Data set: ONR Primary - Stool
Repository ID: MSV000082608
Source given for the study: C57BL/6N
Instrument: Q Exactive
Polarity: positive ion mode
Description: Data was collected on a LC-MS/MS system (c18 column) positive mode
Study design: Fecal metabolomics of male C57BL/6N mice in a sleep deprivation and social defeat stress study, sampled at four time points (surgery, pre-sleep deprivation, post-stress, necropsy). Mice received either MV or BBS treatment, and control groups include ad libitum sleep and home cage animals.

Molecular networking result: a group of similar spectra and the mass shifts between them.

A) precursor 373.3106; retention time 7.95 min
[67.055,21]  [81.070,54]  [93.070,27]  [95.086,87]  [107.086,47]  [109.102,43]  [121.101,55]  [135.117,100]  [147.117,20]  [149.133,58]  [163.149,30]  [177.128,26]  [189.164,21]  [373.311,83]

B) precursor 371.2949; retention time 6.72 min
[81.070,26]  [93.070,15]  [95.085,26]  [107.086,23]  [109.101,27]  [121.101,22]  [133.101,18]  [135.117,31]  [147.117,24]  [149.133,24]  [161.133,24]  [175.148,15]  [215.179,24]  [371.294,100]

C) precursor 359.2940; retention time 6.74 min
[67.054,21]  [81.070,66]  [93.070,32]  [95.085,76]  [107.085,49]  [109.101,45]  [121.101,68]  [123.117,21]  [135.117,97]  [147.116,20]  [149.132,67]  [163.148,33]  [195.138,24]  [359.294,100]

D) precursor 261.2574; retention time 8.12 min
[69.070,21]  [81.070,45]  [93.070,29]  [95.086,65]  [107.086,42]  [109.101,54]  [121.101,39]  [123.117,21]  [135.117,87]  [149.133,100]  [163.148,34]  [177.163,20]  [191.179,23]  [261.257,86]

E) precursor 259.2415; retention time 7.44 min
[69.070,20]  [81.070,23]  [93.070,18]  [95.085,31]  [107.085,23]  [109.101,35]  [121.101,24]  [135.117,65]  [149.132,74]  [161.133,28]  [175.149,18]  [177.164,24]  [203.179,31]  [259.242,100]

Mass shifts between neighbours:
A - C: 14.017 (+CH2)
C - E: 100.052 (+C5H8O2)
B - C: 12.001 (+C)
D - E: 2.016 (+H2)

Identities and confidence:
C: [M+H-H2O]+, C24H40O3, CC(CCC(=O)O)C1CCC2C3CCC4CC(O)CCC4(C)C3CCC12C, Lithocholic acid [level 2]. Class: Lipids and lipid-like molecules / Steroids and steroid derivatives.
A: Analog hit: Lithocholic acid | CC(CCC(=O)O)C1CCC2C3CCC4CC(O)CCC4(C)C3CCC12C | [M+H-H2O]+ | delta +14.0157 | +CH2. Ion formula C25H41O2+. Reads as one more CH2 (methylated form or homolog).
E: Ion formula C19H31+; adduct and structure open. (p = 1.00)
B: Ion formula C25H39O2+; adduct and structure open. Likely class: Steroids and steroid derivatives. (p = 1.00)
D: Tentative composition C19H33+. (p = 0.76)
